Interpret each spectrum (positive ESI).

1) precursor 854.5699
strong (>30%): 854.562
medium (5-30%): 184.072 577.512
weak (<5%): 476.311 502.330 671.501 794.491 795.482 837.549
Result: Fragments are those of a phosphatidylcholine. Mass fits PC 42:10, C50H80NO8P, as [M+H]+. It comes off at 5.8 min.
Fragment ions: 854.562 C50H81NO8P+ (precursor); 837.549 C50H78O8P+; 794.491 C47H71O8P+•; 184.072 C9H12O4+•

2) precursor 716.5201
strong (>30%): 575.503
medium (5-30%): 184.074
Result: Ion formula C39H75NO8P+; adduct and structure open. Likely class: Glycerophospholipids. (p = 0.99). It comes off at 6.5 min.
Fragment ions: 575.503 C37H67O4+; 184.074 C5H15NO4P+

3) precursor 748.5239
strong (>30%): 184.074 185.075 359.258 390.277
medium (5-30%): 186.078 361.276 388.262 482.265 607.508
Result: Ion formula C43H75NO7P+; adduct and structure open. Likely class: Glycerophospholipids. (p = 1.00). It comes off at 6.5 min.
Fragment ions: 482.265 C25H41NO6P+; 390.277 C20H41NO4P+; 361.276 C23H37O3+; 359.258 C23H35O3+; 184.074 C5H15NO4P+

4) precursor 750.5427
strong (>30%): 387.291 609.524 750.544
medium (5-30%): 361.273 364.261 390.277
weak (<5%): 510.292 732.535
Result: C43H77NO7P+; most likely C43H76NO7P as [M+H]+. No structure assigned. Likely class: Glycerophospholipids. (p = 0.99). It comes off at 6.8 min.
Fragment ions: 750.544 C43H77NO7P+ (precursor); 732.535 C43H75NO6P+; 390.277 C20H41NO4P+; 387.291 C25H39O3+; 364.261 C18H39NO4P+; 361.273 C23H37O3+

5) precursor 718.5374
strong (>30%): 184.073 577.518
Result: Ion formula C39H77NO8P+; adduct and structure open. Likely class: Glycerophospholipids. (p = 0.99). It comes off at 6.9 min.
Fragment ions: 577.518 C37H69O4+; 184.073 C5H15NO4P+

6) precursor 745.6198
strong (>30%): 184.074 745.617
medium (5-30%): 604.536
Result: SM 37:1;O2, C42H85N2O6P, [M+H]+; sphingomyelin by its class-specific fragments. Only the total of carbons and double bonds is known. It comes off at 6.9 min.
Fragment ions: 745.617 C42H86N2O6P+ (precursor); 184.074 C5H15NO4P+

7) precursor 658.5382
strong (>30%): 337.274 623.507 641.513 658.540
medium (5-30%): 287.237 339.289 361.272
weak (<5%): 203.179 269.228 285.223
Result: Lipid: DG 18:2_20:4 (C41H68O5, [M+NH4]+). Chain lengths come from the fragments; sn-positions and double-bond positions are open. It comes off at 7.3 min.
Fragment ions: 658.540 C41H72NO5+ (precursor); 641.513 C41H69O5+; 623.507 C41H67O4+; 361.272 C23H37O3+; 339.289 C21H39O3+; 337.274 C21H37O3+; 287.237 C20H31O+; 285.223 C20H29O+; 269.228 C20H29+; 203.179 C15H23+

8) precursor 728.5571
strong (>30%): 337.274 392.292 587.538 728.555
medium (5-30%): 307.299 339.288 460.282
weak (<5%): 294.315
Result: Lipid PE O-36:3 (C41H78NO7P, [M+H]+), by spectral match. Sum composition; the individual chains are not resolved. (ether phosphatidylethanolamine). It comes off at 7.4 min.
Fragment ions: 728.555 C41H79NO7P+ (precursor); 587.538 C39H71O3+; 392.292 C20H43NO4P+; 339.288 C21H39O3+; 337.274 C21H37O3+; 294.315 C20H40N+

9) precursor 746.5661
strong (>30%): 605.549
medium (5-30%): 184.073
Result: Ion formula C41H81NO8P+; adduct and structure open. Likely class: Glycerophospholipids. (p = 0.99). It comes off at 7.5 min.
Fragment ions: 605.549 C39H73O4+; 184.073 C5H15NO4P+

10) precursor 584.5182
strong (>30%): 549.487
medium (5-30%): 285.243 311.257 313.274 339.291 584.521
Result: C35H70NO5+; most likely C35H66O5 as [M+NH4]+. No structure assigned. Likely class: Glycerolipids. (p = 1.00). It comes off at 7.6 min.
Fragment ions: 584.521 C35H70NO5+ (precursor); 549.487 C35H65O4+; 339.291 C21H39O3+; 313.274 C19H37O3+; 285.243 C17H33O3+

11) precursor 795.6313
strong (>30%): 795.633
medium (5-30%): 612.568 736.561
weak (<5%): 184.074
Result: C44H89N2NaO6P+; most likely C44H89N2O6P as [M+Na]+. No structure assigned. Likely class: Sphingolipids. (p = 0.97). It comes off at 7.6 min.
Fragment ions: 795.633 C44H89N2NaO6P+ (precursor); 736.561 C41H80NNaO6P+

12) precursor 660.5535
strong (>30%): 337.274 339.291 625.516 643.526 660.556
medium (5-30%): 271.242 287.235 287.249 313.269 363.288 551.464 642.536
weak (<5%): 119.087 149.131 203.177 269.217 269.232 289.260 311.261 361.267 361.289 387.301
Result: DG 38:5, C41H70O5, [M+NH4]+; diacylglycerol by its class-specific fragments. It comes off at 7.6 min.
Fragment ions: 660.556 C41H74NO5+ (precursor); 625.516 C41H69O4+; 361.289 C27H37+; 339.291 C21H39O3+; 337.274 C21H37O3+; 271.242 C20H31+

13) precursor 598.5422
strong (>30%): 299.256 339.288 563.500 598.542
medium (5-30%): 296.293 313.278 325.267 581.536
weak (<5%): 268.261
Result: Fragments are those of a diacylglycerol. Mass fits DG 15:0_18:1, C36H68O5, as [M+NH4]+. It comes off at 7.8 min.
Fragment ions: 598.542 C36H72NO5+ (precursor); 339.288 C21H39O3+; 313.278 C22H35N+•

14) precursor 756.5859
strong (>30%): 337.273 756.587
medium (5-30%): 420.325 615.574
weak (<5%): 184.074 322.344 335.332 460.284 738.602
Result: Ion formula C43H83NO7P+; adduct and structure open. Likely class: Glycerophospholipids. (p = 1.00). It comes off at 8.0 min.
Fragment ions: 756.587 C43H83NO7P+ (precursor); 615.574 C41H75O3+; 460.284 C23H43NO6P+; 420.325 C22H47NO4P+; 337.273 C21H37O3+; 335.332 C23H43O+; 184.074 C5H15NO4P+

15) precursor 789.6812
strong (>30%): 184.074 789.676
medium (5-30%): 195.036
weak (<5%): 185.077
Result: Fragments are those of a sphingomyelin. Mass fits SM 40:0;O2, C45H93N2O6P, as [M+H]+. It comes off at 8.0 min.
Fragment ions: 184.074 C5H15NO4P+

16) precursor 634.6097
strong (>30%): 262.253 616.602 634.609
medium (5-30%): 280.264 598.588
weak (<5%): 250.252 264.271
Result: C41H80NO3+; most likely C41H79NO3 as [M+H]+. No structure assigned. (p = 0.99). It comes off at 8.5 min.
Fragment ions: 634.609 C41H80NO3+ (precursor); 616.602 C41H78NO2+; 280.264 C18H34NO+; 262.253 C18H32N+; 250.252 C17H32N+

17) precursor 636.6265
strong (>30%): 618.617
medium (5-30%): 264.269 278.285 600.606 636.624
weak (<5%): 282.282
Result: C41H82NO3+; most likely C41H81NO3 as [M+H]+. No structure assigned. Likely class: Sphingolipids. (p = 0.99). It comes off at 8.7 min.
Fragment ions: 636.624 C41H82NO3+ (precursor); 618.617 C41H80NO2+; 600.606 C41H78NO+; 282.282 C18H36NO+; 278.285 C19H36N+; 264.269 C18H34N+

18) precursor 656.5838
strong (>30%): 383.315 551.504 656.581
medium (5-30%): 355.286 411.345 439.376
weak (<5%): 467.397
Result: C39H78NO6+; most likely C39H74O6 as [M+NH4]+. No structure assigned. Likely class: Glycerolipids. (p = 0.97). It comes off at 8.9 min.
Fragment ions: 656.581 C39H78NO6+ (precursor); 551.504 C35H67O4+; 439.376 C27H51O4+; 383.315 C23H43O4+; 355.286 C21H39O4+

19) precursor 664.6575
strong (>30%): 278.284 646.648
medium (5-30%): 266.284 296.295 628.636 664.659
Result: Ion formula C43H86NO3+; adduct and structure open. Likely class: Sphingolipids. (p = 1.00). It comes off at 9.1 min.
Fragment ions: 664.659 C43H86NO3+ (precursor); 646.648 C43H84NO2+; 628.636 C43H82NO+; 296.295 C19H38NO+; 278.284 C19H36N+; 266.284 C18H36N+

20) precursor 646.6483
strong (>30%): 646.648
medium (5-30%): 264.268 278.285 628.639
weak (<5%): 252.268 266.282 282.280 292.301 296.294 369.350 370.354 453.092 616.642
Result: Ion formula C43H84NO2+; adduct and structure open. Likely class: Sphingolipids. (p = 0.99). It comes off at 9.1 min.
Fragment ions: 646.648 C43H84NO2+ (precursor); 628.639 C43H82NO+; 616.642 C42H82NO+; 296.294 C19H38NO+; 292.301 C20H38N+; 282.280 C18H36NO+; 278.285 C19H36N+; 264.268 C18H34N+; 252.268 C17H34N+

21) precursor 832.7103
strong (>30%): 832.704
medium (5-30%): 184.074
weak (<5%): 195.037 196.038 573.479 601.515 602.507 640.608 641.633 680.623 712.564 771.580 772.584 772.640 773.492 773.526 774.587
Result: ether phosphatidylcholine; PC O-40:0; C48H98NO7P; [M+H]+. It comes off at 9.3 min.
Fragment ions: 184.074 C5H15NO4P+

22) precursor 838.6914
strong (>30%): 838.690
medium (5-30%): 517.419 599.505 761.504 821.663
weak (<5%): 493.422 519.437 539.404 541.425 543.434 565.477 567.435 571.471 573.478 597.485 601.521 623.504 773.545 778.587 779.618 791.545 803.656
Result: [M+NH4]+ of TG 50:7, C53H88O6 (rule-based lipid annotation). It comes off at 9.5 min.
Fragment ions: 838.690 C53H92NO6+ (precursor); 821.663 C53H89O6+; 803.656 C53H87O5+; 779.618 C50H83O6+; 623.504 C41H67O4+; 601.521 C39H69O4+; 599.505 C39H67O4+; 597.485 C39H65O4+; 571.471 C37H63O4+; 541.425 C35H57O4+

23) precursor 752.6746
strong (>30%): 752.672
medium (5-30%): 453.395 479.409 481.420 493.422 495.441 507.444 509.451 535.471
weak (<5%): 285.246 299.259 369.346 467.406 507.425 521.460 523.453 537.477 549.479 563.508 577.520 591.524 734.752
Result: Level 4: C46H90NO6+. It comes off at 9.7 min.
Fragment ions: 752.672 C46H90NO6+ (precursor); 577.520 C37H69O4+; 563.508 C36H67O4+; 549.479 C34H63NO4+•; 535.471 C34H63O4+; 521.460 C33H61O4+; 507.444 C32H59O4+; 495.441 C31H59O4+; 479.409 C30H55O4+; 453.395 C28H53O4+; 299.259 C18H35O3+

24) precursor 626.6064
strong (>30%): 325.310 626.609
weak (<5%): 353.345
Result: Ion formula C39H80NO4+; adduct and structure open. Likely class: Fatty Acyls. (p = 0.94). It comes off at 9.8 min.
Fragment ions: 626.609 C39H80NO4+ (precursor); 325.310 C21H41O2+
Possible structures for C39H76O4 [M+NH4]+ (probability): 2-octadecanoyloxypropyl octadecanoate, CCCCCCCCCCCCCCCCCC(=O)OCC(C)OC(=O)CCCCCCCCCCCCCCCCC (0.12); something else (0.88)

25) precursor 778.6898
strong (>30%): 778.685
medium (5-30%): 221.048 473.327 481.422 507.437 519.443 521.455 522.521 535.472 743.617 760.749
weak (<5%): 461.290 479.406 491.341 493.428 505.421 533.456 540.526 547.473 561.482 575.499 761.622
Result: Precursor ion composition C48H92NO6+; no structure assigned. It comes off at 9.8 min.
Fragment ions: 778.685 C48H92NO6+ (precursor); 547.473 C35H63O4+; 535.472 C34H63O4+; 533.456 C34H61O4+; 521.455 C33H61O4+; 519.443 C33H59O4+; 493.428 C31H57O4+

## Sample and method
Species: Homo sapiens
Treatment: electroconvulsive therapy
Time: about 3 weeks, before tenth ECT
Material: blood plasma
Method: QTOF positive mode
Clinical group: treatment-resistant depression
Dataset: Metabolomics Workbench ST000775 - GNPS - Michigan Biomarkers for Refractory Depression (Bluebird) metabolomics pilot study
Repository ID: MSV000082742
